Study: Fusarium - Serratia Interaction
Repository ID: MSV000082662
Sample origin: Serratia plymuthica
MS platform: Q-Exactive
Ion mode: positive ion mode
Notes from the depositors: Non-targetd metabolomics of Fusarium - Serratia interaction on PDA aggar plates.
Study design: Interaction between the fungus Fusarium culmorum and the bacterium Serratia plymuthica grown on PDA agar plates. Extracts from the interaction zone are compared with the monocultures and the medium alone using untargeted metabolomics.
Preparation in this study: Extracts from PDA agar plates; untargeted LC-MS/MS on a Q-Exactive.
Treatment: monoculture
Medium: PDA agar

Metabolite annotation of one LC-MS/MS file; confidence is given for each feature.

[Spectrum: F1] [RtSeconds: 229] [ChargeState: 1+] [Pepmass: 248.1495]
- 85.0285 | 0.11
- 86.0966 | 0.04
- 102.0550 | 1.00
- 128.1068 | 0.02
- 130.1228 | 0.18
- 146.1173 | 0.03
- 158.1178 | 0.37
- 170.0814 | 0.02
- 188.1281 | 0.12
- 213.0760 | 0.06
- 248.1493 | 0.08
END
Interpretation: Ion formula C11H22NO5+; adduct and structure open. Likely class: Carboxylic acids and derivatives. Confidence 0.99.
Peak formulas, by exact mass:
- 248.1493 = precursor
- 188.1281 = C9H18NO3+ (loss of C2H4O2)
- 158.1178 = C8H16NO2+ (loss of C3H6O3)
- 130.1228 = C7H16NO+ (loss of C4H6O4)
- 102.0550 = C4H8NO2+ (loss of C7H14O3)
- 85.0285 = C4H5O2+ (loss of C7H17NO3)

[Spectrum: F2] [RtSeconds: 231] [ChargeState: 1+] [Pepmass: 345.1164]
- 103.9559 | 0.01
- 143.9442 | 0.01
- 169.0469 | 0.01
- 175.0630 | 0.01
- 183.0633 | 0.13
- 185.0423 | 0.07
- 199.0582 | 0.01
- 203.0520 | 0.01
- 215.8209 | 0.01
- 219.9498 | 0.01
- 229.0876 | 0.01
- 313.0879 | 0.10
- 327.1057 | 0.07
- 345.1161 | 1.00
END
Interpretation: Likely formula C13H22O9 ([M+Na]+, ion C13H22NaO9+). Confidence 0.94.
Peak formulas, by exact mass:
- 345.1161 = precursor
- 327.1057 = C13H20NaO8+ (loss of H2O)
- 203.0520 = C6H12NaO6+ (loss of C7H10O3)
- 199.0582 = C7H12NaO5+ (loss of C6H10O4)
- 185.0423 = C6H10NaO5+ (loss of C7H12O4)
- 183.0633 = C7H12NaO4+ (loss of C6H10O5)
- 169.0469 = C6H10NaO4+ (loss of C7H12O5)

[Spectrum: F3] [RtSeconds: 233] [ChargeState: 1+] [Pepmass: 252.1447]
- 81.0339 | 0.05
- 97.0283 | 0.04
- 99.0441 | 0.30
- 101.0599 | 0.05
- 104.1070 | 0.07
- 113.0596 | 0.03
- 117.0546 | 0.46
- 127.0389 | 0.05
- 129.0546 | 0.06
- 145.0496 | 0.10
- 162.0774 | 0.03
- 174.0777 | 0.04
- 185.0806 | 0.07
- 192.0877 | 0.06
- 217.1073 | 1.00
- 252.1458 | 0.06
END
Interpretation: Likely formula C10H18O6 ([M+NH4]+, ion C10H22NO6+). Confidence 0.97.
Peak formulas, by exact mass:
- 252.1458 = precursor
- 217.1073 = C10H17O5+ (loss of H2O + NH3)
- 192.0877 = C7H14NO5+ (loss of C3H8O)
- 185.0806 = C9H13O4+ (loss of CH9NO2)
- 129.0546 = C6H9O3+ (loss of C4H13NO3)
- 127.0389 = C6H7O3+ (loss of C4H15NO3)
- 117.0546 = C5H9O3+ (loss of C5H13NO3)
- 101.0599 = C5H9O2+ (loss of C5H13NO4)
- 99.0441 = C5H7O2+ (loss of C5H15NO4)
- 97.0283 = C5H5O2+ (loss of C5H17NO4)
- 81.0339 = C5H5O+ (loss of C5H17NO5)

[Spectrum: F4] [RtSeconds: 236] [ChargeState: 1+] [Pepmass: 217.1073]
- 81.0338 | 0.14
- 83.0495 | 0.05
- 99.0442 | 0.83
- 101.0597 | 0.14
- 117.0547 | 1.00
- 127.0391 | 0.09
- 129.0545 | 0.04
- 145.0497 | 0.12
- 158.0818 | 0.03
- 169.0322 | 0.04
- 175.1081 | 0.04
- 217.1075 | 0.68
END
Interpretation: Ion formula C10H17O5+; adduct and structure open. Confidence 0.98. May be an in-source fragment of F3.
Peak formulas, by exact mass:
- 217.1075 = precursor
- 145.0497 = C6H9O4+ (loss of C4H8O)
- 129.0545 = C6H9O3+ (loss of C4H8O2)
- 127.0391 = C6H7O3+ (loss of C4H10O2)
- 117.0547 = C5H9O3+ (loss of C5H8O2)
- 101.0597 = C5H9O2+ (loss of C5H8O3)
- 99.0442 = C5H7O2+ (loss of C5H10O3)
- 83.0495 = C5H7O+ (loss of C5H10O4)
- 81.0338 = C5H5O+ (loss of C5H12O4)

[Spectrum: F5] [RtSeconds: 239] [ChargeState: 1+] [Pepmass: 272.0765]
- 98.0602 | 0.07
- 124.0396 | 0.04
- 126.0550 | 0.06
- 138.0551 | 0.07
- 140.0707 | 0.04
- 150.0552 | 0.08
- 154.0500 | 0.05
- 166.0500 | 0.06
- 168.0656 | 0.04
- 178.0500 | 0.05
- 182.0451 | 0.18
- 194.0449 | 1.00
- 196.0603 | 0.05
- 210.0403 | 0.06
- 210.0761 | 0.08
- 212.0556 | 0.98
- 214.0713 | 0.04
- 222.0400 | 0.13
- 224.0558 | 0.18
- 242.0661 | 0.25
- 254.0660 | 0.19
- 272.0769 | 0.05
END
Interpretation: Likely formula C11H13NO7 ([M+H]+, ion C11H14NO7+). Confidence 0.86.
Peak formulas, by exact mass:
- 272.0769 = precursor
- 254.0660 = C11H12NO6+ (loss of H2O)
- 242.0661 = C10H12NO6+ (loss of CH2O)
- 224.0558 = C10H10NO5+ (loss of CH4O2)
- 222.0400 = C10H8NO5+ (loss of CH6O2)
- 212.0556 = C9H10NO5+ (loss of C2H4O2)
- 210.0761 = C10H12NO4+ (loss of CH2O3)
- 210.0403 = C9H8NO5+ (loss of C2H6O2)
- 196.0603 = C9H10NO4+ (loss of C2H4O3)
- 194.0449 = C9H8NO4+ (loss of C2H6O3)
- 182.0451 = C8H8NO4+ (loss of C3H6O3)
- 178.0500 = C9H8NO3+ (loss of C2H6O4)
- 166.0500 = C8H8NO3+ (loss of C3H6O4)
- 154.0500 = C7H8NO3+ (loss of C4H6O4)
- 150.0552 = C8H8NO2+ (loss of C3H6O5)
- 140.0707 = C7H10NO2+ (loss of C4H4O5)
- 138.0551 = C7H8NO2+ (loss of C4H6O5)
- 126.0550 = C6H8NO2+ (loss of C5H6O5)
- 98.0602 = C5H8NO+ (loss of C6H6O6)

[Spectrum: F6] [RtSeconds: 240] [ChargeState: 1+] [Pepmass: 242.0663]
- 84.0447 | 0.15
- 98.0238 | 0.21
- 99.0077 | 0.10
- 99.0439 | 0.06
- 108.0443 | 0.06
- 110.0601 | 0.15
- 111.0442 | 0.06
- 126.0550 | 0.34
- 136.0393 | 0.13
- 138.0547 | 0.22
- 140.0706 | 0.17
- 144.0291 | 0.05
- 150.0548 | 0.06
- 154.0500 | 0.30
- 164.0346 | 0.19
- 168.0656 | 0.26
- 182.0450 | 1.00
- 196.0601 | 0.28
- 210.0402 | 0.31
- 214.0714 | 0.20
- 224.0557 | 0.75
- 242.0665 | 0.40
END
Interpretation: Ion formula C10H12NO6+; adduct and structure open. Confidence 1.00.
Peak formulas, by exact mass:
- 242.0665 = precursor
- 224.0557 = C10H10NO5+ (loss of H2O)
- 214.0714 = C9H12NO5+ (loss of CO)
- 210.0402 = C9H8NO5+ (loss of CH4O)
- 196.0601 = C9H10NO4+ (loss of CH2O2)
- 182.0450 = C8H8NO4+ (loss of C2H4O2)
- 168.0656 = C8H10NO3+ (loss of C2H2O3)
- 164.0346 = C8H6NO3+ (loss of C2H6O3)
- 154.0500 = C7H8NO3+ (loss of C3H4O3)
- 150.0548 = C8H8NO2+ (loss of C2H4O4)
- 144.0291 = C5H6NO4+ (loss of C5H6O2)
- 140.0706 = C7H10NO2+ (loss of C3H2O4)
- 138.0547 = C7H8NO2+ (loss of C3H4O4)
- 136.0393 = C7H6NO2+ (loss of C3H6O4)
- 126.0550 = C6H8NO2+ (loss of C4H4O4)
- 111.0442 = C6H7O2+ (loss of C4H5NO4)
- 110.0601 = C6H8NO+ (loss of C4H4O5)
- 108.0443 = C6H6NO+ (loss of C4H6O5)
- 99.0439 = C5H7O2+ (loss of C5H5NO4)
- 99.0077 = C4H3O3+ (loss of C6H9NO3)
- 98.0238 = C4H4NO2+ (loss of C6H8O4)
- 84.0447 = C4H6NO+ (loss of C6H6O5)

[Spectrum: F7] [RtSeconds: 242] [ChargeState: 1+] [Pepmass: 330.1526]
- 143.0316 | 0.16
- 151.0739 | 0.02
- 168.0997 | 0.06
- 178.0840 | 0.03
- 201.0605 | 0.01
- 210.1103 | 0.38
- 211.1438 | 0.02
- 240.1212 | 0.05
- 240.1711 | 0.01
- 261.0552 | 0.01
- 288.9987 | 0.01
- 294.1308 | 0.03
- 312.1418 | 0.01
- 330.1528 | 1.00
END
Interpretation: Likely formula C13H25NO7 ([M+Na]+, ion C13H25NNaO7+). Confidence 0.98.
Peak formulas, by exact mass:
- 330.1528 = precursor
- 240.1212 = C10H19NNaO4+ (loss of C3H6O3)
- 210.1103 = C9H17NNaO3+ (loss of C4H8O4)
- 178.0840 = C8H13NNaO2+ (loss of C5H12O5)
- 168.0997 = C7H15NNaO2+ (loss of C6H10O5)
- 151.0739 = C7H12NaO2+ (loss of C6H13NO5)
- 143.0316 = C4H8NaO4+ (loss of C9H17NO3)

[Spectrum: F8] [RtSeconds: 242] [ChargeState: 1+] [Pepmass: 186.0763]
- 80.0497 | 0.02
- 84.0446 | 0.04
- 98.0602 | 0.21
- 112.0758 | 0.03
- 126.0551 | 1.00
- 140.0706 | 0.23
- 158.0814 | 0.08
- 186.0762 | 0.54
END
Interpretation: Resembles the [M+H]+ spectrum of a known compound (CCNC(CCCC(=O)O)C(=O)O, m/z 190.1074); the precursor differs by -H4. Likely C8H11NO4, observed as [M+H]+. Most simply four fewer hydrogens (two more double bonds or rings), position undetermined. The link is tentative.
Peak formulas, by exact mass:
- 186.0762 = precursor
- 140.0706 = C7H10NO2+ (loss of CH2O2)
- 126.0551 = C6H8NO2+ (loss of C2H4O2)
- 112.0758 = C6H10NO+ (loss of C2H2O3)
- 98.0602 = C5H8NO+ (loss of C3H4O3)
- 84.0446 = C4H6NO+ (loss of C4H6O3)
- 80.0497 = C5H6N+ (loss of C3H6O4)

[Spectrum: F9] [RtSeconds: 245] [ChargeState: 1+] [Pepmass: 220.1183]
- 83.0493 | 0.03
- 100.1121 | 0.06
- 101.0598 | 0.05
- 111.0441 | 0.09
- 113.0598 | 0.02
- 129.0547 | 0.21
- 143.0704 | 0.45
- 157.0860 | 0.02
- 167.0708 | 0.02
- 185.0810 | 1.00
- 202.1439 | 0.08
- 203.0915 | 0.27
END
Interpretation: Ion formula C9H18NO5+; adduct and structure open. Confidence 1.00.
Peak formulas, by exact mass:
- 203.0915 = C9H15O5+ (loss of NH3)
- 185.0810 = C9H13O4+ (loss of H2O + NH3)
- 143.0704 = C7H11O3+ (loss of C2H7NO2)
- 129.0547 = C6H9O3+ (loss of C3H9NO2)
- 111.0441 = C6H7O2+ (loss of C3H11NO3)
- 101.0598 = C5H9O2+ (loss of C4H9NO3)

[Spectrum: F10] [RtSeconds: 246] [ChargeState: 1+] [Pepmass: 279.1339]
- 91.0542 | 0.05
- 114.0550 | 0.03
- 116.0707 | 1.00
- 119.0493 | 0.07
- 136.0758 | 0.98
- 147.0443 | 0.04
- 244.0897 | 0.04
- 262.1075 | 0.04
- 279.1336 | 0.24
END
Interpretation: [M+H]+ of tyrosyl-proline (C14H18N2O4); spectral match. NC(Cc1ccc(O)cc1)C(=O)N1CCCC1C(=O)O. Class: Organic acids and derivatives > Carboxylic acids and derivatives.
Peak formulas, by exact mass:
- 279.1336 = precursor
- 262.1075 = C14H16NO4+ (loss of NH3)
- 147.0443 = C9H7O2+ (loss of C5H12N2O2)
- 136.0758 = C8H10NO+ tyrosine immonium
- 119.0493 = C8H7O+ (loss of C6H12N2O3)
- 116.0707 = C5H10NO2+ (piece *N1CCCC1C(=O)O)
- 114.0550 = C5H8NO2+ (piece *N1CCCC1C(=O)O)
- 91.0542 = C7H7+ benzyl/tropylium

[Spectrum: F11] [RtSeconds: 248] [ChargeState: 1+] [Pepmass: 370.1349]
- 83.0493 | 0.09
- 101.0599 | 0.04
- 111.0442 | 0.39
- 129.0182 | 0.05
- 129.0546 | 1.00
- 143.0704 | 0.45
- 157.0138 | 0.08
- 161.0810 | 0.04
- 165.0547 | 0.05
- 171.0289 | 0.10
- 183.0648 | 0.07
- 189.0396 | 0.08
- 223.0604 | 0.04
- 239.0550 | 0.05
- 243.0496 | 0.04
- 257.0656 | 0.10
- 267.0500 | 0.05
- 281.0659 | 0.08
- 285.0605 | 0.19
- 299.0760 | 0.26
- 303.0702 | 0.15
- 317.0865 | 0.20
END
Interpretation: Likely formula C13H20O11 ([M+NH4]+, ion C13H24NO11+). Confidence 0.99.
Peak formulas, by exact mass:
- 317.0865 = C13H17O9+ (loss of 2 H2O + NH3)
- 303.0702 = C12H15O9+ (loss of CH9NO2)
- 299.0760 = C13H15O8+ (loss of H9NO3)
- 285.0605 = C12H13O8+ (loss of CH11NO3)
- 281.0659 = C13H13O7+ (loss of H11NO4)
- 267.0500 = C12H11O7+ (loss of CH13NO4)
- 257.0656 = C11H13O7+ (loss of C2H11NO4)
- 243.0496 = C10H11O7+ (loss of C3H13NO4)
- 239.0550 = C11H11O6+ (loss of C2H13NO5)
- 189.0396 = C7H9O6+ (loss of C6H15NO5)
- 183.0648 = C9H11O4+ (loss of C4H13NO7)
- 171.0289 = C7H7O5+ (loss of C6H17NO6)
- 165.0547 = C9H9O3+
- 161.0810 = C7H13O4+
- 157.0138 = C6H5O5+
- 143.0704 = C7H11O3+
- 129.0546 = C6H9O3+
- 129.0182 = C5H5O4+
- 111.0442 = C6H7O2+
- 101.0599 = C5H9O2+
- 83.0493 = C5H7O+

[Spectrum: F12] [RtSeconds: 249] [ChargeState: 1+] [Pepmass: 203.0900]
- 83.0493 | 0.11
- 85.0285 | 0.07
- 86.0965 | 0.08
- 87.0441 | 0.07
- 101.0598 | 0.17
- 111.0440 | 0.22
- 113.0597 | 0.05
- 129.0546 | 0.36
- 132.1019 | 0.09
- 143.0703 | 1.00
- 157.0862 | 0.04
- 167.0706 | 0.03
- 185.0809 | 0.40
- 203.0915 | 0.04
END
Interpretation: Ion formula C9H15O5+; adduct and structure open. Confidence 1.00.
Peak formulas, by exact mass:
- 203.0915 = precursor
- 185.0809 = C9H13O4+ (loss of H2O)
- 143.0703 = C7H11O3+ (loss of C2H4O2)
- 129.0546 = C6H9O3+ (loss of C3H6O2)
- 113.0597 = C6H9O2+ (loss of C3H6O3)
- 111.0440 = C6H7O2+ (loss of C3H8O3)
- 101.0598 = C5H9O2+ (loss of C4H6O3)
- 87.0441 = C4H7O2+ (loss of C5H8O3)
- 85.0285 = C4H5O2+ (loss of C5H10O3)
- 83.0493 = C5H7O+ (loss of C4H8O4)

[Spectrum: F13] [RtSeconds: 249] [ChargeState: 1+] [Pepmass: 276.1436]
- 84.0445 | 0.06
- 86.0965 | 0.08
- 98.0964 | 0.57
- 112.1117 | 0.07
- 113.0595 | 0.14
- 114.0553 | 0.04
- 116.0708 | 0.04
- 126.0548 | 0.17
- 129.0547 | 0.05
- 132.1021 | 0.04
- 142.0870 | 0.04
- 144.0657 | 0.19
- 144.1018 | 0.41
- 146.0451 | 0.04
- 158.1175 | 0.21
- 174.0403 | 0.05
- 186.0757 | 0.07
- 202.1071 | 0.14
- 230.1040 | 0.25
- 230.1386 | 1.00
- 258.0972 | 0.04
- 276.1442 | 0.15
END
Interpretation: Likely formula C12H21NO6 ([M+H]+, ion C12H22NO6+). Likely class: Carboxylic acids and derivatives. Confidence 0.91.
Peak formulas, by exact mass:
- 276.1442 = precursor
- 230.1386 = C11H20NO4+ (loss of CH2O2)
- 202.1071 = C9H16NO4+ (loss of C3H6O2)
- 186.0757 = C8H12NO4+ (loss of C4H10O2)
- 174.0403 = C6H8NO5+ (loss of C6H14O)
- 158.1175 = C8H16NO2+ (loss of C4H6O4)
- 144.1018 = C7H14NO2+ (loss of C5H8O4)
- 144.0657 = C6H10NO3+ (loss of C6H12O3)
- 142.0870 = C7H12NO2+ (loss of C5H10O4)
- 129.0547 = C6H9O3+ (loss of C6H13NO3)
- 126.0548 = C6H8NO2+ (loss of C6H14O4)
- 116.0708 = C5H10NO2+ (loss of C7H12O4)
- 114.0553 = C5H8NO2+ (loss of C7H14O4)
- 113.0595 = C6H9O2+ (loss of C6H13NO4)
- 112.1117 = C7H14N+ (loss of C5H8O6)
- 98.0964 = C6H12N+ (loss of C6H10O6)
- 86.0965 = C5H12N+ (loss of C7H10O6)
- 84.0445 = C4H6NO+ (loss of C8H16O5)
Chance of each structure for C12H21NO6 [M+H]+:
- 2-[bis(2-carboxyethyl)amino]-3-methylpentanoic acid, CCC(C)C(C(=O)O)N(CCC(=O)O)CCC(=O)O, p=0.12
- other, p=0.88

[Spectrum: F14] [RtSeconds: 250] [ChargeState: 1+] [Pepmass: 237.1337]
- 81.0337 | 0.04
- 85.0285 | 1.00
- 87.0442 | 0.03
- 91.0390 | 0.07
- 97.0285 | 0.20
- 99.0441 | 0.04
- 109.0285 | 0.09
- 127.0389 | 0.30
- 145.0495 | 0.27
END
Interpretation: Likely formula C10H20O6 ([M+H]+, ion C10H21O6+). Likely class: Organooxygen compounds. Confidence 0.99.
Peak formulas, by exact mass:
- 127.0389 = C6H7O3+ (loss of C4H14O3)
- 109.0285 = C6H5O2+ (loss of C4H16O4)
- 99.0441 = C5H7O2+ (loss of C5H14O4)
- 97.0285 = C5H5O2+ (loss of C5H16O4)
- 91.0390 = C3H7O3+ (loss of C7H14O3)
- 85.0285 = C4H5O2+ (loss of C6H16O4)
- 81.0337 = C5H5O+ (loss of C5H16O5)
Chance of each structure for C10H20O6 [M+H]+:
- Butyl-a-glucopyranoside, CCCCOC1OC(CO)C(O)C(O)C1O, p=0.11
- 2-butan-2-yloxy-6-(hydroxymethyl)oxane-3,4,5-triol, CCC(C)OC1OC(CO)C(O)C(O)C1O, p=0.05
- 2-(hydroxymethyl)-6-(2-methylpropoxy)oxane-3,4,5-triol, CC(C)COC1OC(CO)C(O)C(O)C1O, p=0.05
- other, p=0.79

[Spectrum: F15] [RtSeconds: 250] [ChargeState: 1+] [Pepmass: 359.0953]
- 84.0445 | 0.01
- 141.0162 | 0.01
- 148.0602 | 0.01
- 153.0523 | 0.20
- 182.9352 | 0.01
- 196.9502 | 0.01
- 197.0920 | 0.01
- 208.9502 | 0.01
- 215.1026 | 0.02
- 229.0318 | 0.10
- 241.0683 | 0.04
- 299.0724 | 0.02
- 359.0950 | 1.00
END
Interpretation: Likely formula C13H20O10 ([M+Na]+, ion C13H20NaO10+). Confidence 0.92.
Peak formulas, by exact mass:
- 359.0950 = precursor
- 299.0724 = C11H16NaO8+ (loss of C2H4O2)
- 241.0683 = C9H14NaO6+ (loss of C4H6O4)
- 229.0318 = C7H10NaO7+ (loss of C6H10O3)
- 153.0523 = C6H10NaO3+

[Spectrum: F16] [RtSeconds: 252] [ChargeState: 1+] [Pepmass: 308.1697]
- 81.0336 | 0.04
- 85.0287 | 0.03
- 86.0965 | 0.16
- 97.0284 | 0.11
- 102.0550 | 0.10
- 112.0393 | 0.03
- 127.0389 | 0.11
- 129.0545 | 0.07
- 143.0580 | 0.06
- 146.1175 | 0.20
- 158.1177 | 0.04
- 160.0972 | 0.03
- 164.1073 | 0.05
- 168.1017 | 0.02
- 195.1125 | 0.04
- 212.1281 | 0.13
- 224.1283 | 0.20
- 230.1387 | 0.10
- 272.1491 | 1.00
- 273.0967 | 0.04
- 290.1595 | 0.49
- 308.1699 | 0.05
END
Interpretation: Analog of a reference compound (CC(C)CC(NC(C=O)C(O)C(O)C(O)CO)C(=O)O); mass difference +14.0157, +CH2. So [M+H]+ of C13H25NO7. The formula is firmer than the structure.
Peak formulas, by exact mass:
- 308.1699 = precursor
- 290.1595 = C13H24NO6+ (loss of H2O)
- 272.1491 = C13H22NO5+ (loss of 2 H2O)
- 230.1387 = C11H20NO4+ (loss of C2H6O3)
- 224.1283 = C12H18NO3+ (loss of CH8O4)
- 212.1281 = C11H18NO3+ (loss of C2H8O4)
- 164.1073 = C10H14NO+ (loss of C3H12O6)
- 158.1177 = C8H16NO2+ (loss of C5H10O5)
- 146.1175 = C7H16NO2+ (loss of C6H10O5)
- 127.0389 = C6H7O3+ (loss of C7H19NO4)
- 97.0284 = C5H5O2+
- 86.0965 = C5H12N+
- 85.0287 = C4H5O2+

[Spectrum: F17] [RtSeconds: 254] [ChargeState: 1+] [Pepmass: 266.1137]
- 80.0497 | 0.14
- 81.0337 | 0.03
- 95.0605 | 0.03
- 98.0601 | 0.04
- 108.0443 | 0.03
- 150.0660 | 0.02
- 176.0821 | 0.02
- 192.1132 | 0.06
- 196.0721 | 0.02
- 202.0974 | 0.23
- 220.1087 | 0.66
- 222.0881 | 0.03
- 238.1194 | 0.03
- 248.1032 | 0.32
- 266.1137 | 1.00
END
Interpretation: Likely formula C12H15N3O4 ([M+H]+, ion C12H16N3O4+). Confidence 0.99.
Peak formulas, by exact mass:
- 266.1137 = precursor
- 248.1032 = C12H14N3O3+ (loss of H2O)
- 238.1194 = C11H16N3O3+ (loss of CO)
- 222.0881 = C10H12N3O3+ (loss of C2H4O)
- 220.1087 = C11H14N3O2+ (loss of CH2O2)
- 202.0974 = C11H12N3O+ (loss of CH2O2 + H2O)
- 192.1132 = C10H14N3O+ (loss of C2H2O3)
- 108.0443 = C6H6NO+ (loss of C6H10N2O3)
- 98.0601 = C5H8NO+ (loss of C7H8N2O3)
- 95.0605 = C5H7N2+ (loss of C7H9NO4)
- 81.0337 = C5H5O+ (loss of C7H11N3O3)
- 80.0497 = C5H6N+ (loss of C7H10N2O4)

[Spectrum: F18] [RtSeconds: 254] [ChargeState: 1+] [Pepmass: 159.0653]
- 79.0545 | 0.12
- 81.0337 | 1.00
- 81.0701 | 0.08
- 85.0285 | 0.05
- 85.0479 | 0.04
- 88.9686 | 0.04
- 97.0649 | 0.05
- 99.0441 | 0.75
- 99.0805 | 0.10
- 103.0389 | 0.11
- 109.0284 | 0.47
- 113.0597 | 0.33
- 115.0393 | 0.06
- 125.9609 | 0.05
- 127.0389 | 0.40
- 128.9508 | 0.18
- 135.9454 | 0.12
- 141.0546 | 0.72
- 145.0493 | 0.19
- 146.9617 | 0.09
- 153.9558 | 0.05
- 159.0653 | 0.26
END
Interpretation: Ion formula C7H11O4+; adduct and structure open. Confidence 1.00.
Peak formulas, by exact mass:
- 159.0653 = precursor
- 145.0493 = C6H9O4+ (loss of CH2)
- 141.0546 = C7H9O3+ (loss of H2O)
- 127.0389 = C6H7O3+ (loss of CH4O)
- 115.0393 = C5H7O3+ (loss of C2H4O)
- 113.0597 = C6H9O2+ (loss of CH2O2)
- 109.0284 = C6H5O2+ (loss of CH6O2)
- 103.0389 = C4H7O3+ (loss of C3H4O)
- 99.0441 = C5H7O2+ (loss of C2H4O2)
- 97.0649 = C6H9O+ (loss of CH2O3)
- 85.0285 = C4H5O2+ (loss of C3H6O2)
- 81.0701 = C6H9+ (loss of CH2O4)
- 81.0337 = C5H5O+ (loss of C2H6O3)
- 79.0545 = C6H7+ (loss of CH4O4)

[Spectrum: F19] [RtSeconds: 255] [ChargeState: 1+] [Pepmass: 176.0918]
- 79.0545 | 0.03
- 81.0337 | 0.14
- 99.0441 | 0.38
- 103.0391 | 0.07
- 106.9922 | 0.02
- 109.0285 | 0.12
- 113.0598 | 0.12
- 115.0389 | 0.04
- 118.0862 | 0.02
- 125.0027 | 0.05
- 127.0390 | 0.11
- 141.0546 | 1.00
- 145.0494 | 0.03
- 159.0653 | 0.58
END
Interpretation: Likely formula C7H10O4 ([M+NH4]+, ion C7H14NO4+). Confidence 0.97.
Peak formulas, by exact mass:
- 159.0653 = C7H11O4+ (loss of NH3)
- 141.0546 = C7H9O3+ (loss of H2O + NH3)
- 127.0390 = C6H7O3+ (loss of CH7NO)
- 113.0598 = C6H9O2+ (loss of CH5NO2)
- 109.0285 = C6H5O2+ (loss of CH9NO2)
- 103.0391 = C4H7O3+ (loss of C3H7NO)
- 99.0441 = C5H7O2+ (loss of C2H7NO2)
- 81.0337 = C5H5O+ (loss of C2H9NO3)

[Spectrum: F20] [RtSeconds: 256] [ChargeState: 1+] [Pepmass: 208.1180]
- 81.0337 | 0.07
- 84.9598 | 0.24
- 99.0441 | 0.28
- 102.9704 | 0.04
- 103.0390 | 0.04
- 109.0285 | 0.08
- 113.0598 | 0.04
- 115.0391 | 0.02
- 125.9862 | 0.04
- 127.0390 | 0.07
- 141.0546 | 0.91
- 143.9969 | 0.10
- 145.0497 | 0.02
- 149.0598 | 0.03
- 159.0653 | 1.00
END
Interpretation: Likely formula C8H14O5 ([M+NH4]+, ion C8H18NO5+). Confidence 0.97.
Peak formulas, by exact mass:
- 159.0653 = C7H11O4+ (loss of CH7NO)
- 141.0546 = C7H9O3+ (loss of CH9NO2)
- 127.0390 = C6H7O3+ (loss of C2H11NO2)
- 109.0285 = C6H5O2+ (loss of C2H13NO3)
- 103.0390 = C4H7O3+ (loss of C4H11NO2)
- 99.0441 = C5H7O2+ (loss of C3H11NO3)
- 81.0337 = C5H5O+ (loss of C3H13NO4)
Chance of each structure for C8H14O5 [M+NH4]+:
- COCC1OC(C(=O)OC)CC1O, p=0.05
- dimethyl 2-(2-hydroxypropyl)propanedioate, COC(=O)C(CC(C)O)C(=O)OC, p=0.05
- methyl (2S,4R,6R)-4-hydroxy-6-methoxyoxane-2-carboxylate, COC(=O)C1CC(O)CC(OC)O1, p=0.03
- other, p=0.87

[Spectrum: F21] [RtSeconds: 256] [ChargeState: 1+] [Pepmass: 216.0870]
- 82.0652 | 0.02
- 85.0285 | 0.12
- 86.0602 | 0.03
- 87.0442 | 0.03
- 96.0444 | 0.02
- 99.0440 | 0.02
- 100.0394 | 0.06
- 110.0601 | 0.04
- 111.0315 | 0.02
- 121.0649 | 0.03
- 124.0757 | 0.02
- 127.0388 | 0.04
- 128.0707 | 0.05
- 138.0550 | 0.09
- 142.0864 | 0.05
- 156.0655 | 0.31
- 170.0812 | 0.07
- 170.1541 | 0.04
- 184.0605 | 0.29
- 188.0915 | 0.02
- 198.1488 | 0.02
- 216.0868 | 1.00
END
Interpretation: Ion formula C9H14NO5+; adduct and structure open. Confidence 0.99.
Peak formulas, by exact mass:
- 216.0868 = precursor
- 188.0915 = C8H14NO4+ (loss of CO)
- 184.0605 = C8H10NO4+ (loss of CH4O)
- 170.0812 = C8H12NO3+ (loss of CH2O2)
- 156.0655 = C7H10NO3+ (loss of C2H4O2)
- 142.0864 = C7H12NO2+ (loss of C2H2O3)
- 138.0550 = C7H8NO2+ (loss of C2H6O3)
- 128.0707 = C6H10NO2+ (loss of C3H4O3)
- 127.0388 = C6H7O3+ (loss of C3H7NO2)
- 124.0757 = C7H10NO+ (loss of C2H4O4)
- 121.0649 = C8H9O+ (loss of CH5NO4)
- 110.0601 = C6H8NO+ (loss of C3H6O4)
- 100.0394 = C4H6NO2+ (loss of C5H8O3)
- 99.0440 = C5H7O2+ (loss of C4H7NO3)
- 96.0444 = C5H6NO+ (loss of C4H8O4)
- 87.0442 = C4H7O2+ (loss of C5H7NO3)
- 86.0602 = C4H8NO+ (loss of C5H6O4)
- 85.0285 = C4H5O2+ (loss of C5H9NO3)
- 82.0652 = C5H8N+ (loss of C4H6O5)

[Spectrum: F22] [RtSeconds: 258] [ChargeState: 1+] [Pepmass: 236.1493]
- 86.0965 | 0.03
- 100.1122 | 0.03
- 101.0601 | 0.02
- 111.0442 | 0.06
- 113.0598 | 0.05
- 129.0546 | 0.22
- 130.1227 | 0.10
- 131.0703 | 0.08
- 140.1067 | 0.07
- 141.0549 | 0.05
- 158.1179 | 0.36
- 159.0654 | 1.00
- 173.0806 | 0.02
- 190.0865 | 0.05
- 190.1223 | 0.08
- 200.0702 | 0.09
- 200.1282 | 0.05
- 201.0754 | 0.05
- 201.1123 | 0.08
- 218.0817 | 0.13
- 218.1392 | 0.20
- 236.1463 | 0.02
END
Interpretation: Ion formula C10H22NO5+; adduct and structure open. Confidence 0.98.
Peak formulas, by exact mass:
- 218.1392 = C10H20NO4+ (loss of H2O)
- 201.1123 = C10H17O4+ (loss of H2O + NH3)
- 200.1282 = C10H18NO3+ (loss of 2 H2O)
- 159.0654 = C7H11O4+ (loss of C3H11NO)
- 158.1179 = C8H16NO2+ (loss of C2H6O3)
- 141.0549 = C7H9O3+ (loss of C3H13NO2)
- 131.0703 = C6H11O3+ (loss of C4H11NO2)
- 129.0546 = C6H9O3+ (loss of C4H13NO2)
- 113.0598 = C6H9O2+ (loss of C4H13NO3)
- 111.0442 = C6H7O2+ (loss of C4H15NO3)

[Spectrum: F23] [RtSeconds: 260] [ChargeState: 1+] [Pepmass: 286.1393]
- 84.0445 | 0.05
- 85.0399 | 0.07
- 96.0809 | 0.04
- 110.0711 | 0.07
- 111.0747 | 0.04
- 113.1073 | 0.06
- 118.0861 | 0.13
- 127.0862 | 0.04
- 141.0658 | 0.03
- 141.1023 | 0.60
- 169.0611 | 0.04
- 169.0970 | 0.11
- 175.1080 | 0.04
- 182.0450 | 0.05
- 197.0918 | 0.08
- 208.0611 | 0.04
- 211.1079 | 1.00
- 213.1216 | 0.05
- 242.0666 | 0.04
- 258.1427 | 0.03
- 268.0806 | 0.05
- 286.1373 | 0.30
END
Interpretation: Likely formula C12H19N3O5 ([M+H]+, ion C12H20N3O5+). Likely class: Carboxylic acids and derivatives. Confidence 0.95.
Peak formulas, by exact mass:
- 286.1373 = precursor
- 211.1079 = C10H15N2O3+ (loss of C2H5NO2)
- 208.0611 = C10H10NO4+ (loss of C2H10N2O)
- 197.0918 = C9H13N2O3+ (loss of C3H7NO2)
- 182.0450 = C8H8NO4+ (loss of C4H12N2O)
- 175.1080 = C7H15N2O3+ (loss of C5H5NO2)
- 169.0970 = C8H13N2O2+ (loss of C4H7NO3)
- 141.1023 = C7H13N2O+ (loss of C5H7NO4)
- 127.0862 = C6H11N2O+ (loss of C6H9NO4)
- 118.0861 = C5H12NO2+ (loss of C7H8N2O3)
- 113.1073 = C6H13N2+ (loss of C6H7NO5)
- 110.0711 = C5H8N3+ (loss of C7H12O5)
- 96.0809 = C6H10N+ (loss of C6H10N2O5)
- 85.0399 = C3H5N2O+
- 84.0445 = C4H6NO+
Chance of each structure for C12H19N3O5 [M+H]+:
- CC(C)CC1NC(=O)C(CC(=O)NCC(=O)O)NC1=O (in silico), p=0.20
- other, p=0.80

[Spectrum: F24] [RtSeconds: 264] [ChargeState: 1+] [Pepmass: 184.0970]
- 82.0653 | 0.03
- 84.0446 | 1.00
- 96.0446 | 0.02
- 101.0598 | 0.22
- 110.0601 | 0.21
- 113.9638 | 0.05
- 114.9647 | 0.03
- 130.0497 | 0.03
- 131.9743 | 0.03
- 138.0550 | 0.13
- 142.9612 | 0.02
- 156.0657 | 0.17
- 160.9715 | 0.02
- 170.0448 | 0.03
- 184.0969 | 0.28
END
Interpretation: Ion formula C9H14NO3+; adduct and structure open. Confidence 0.99.
Peak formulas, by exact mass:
- 184.0969 = precursor
- 156.0657 = C7H10NO3+ (loss of C2H4)
- 138.0550 = C7H8NO2+ (loss of C2H6O)
- 110.0601 = C6H8NO+ (loss of C3H6O2)
- 101.0598 = C5H9O2+ (loss of C4H5NO)
- 84.0446 = C4H6NO+ (loss of C5H8O2)

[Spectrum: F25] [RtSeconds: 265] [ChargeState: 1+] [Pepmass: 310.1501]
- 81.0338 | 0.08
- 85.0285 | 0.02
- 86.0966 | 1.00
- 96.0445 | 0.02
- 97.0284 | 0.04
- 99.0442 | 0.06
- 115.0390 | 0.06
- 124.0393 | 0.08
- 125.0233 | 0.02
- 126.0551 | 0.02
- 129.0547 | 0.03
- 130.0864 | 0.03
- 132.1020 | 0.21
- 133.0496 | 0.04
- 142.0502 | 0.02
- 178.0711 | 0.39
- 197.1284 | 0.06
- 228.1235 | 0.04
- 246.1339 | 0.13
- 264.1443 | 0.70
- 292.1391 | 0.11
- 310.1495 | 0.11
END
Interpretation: Likely formula C12H23NO8 ([M+H]+, ion C12H24NO8+). Confidence 1.00.
Peak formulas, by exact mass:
- 310.1495 = precursor
- 292.1391 = C12H22NO7+ (loss of H2O)
- 264.1443 = C11H22NO6+ (loss of CH2O2)
- 246.1339 = C11H20NO5+ (loss of CH2O2 + H2O)
- 178.0711 = C6H12NO5+ (loss of C6H12O3)
- 133.0496 = C5H9O4+ (loss of C7H15NO4)
- 132.1020 = C6H14NO2+ (loss of C6H10O6)
- 124.0393 = C6H6NO2+ (loss of C6H18O6)
- 115.0390 = C5H7O3+ (loss of C7H17NO5)
- 99.0442 = C5H7O2+
- 86.0966 = C5H12N+
- 81.0338 = C5H5O+
Chance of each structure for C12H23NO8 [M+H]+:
- CCC(C)C(NC(=O)C(O)C(O)C(O)C(O)CO)C(=O)O (in silico), p=0.16
- CC(C)CC(NC(=O)C(O)C(O)C(O)C(O)CO)C(=O)O, p=0.12
- other, p=0.72
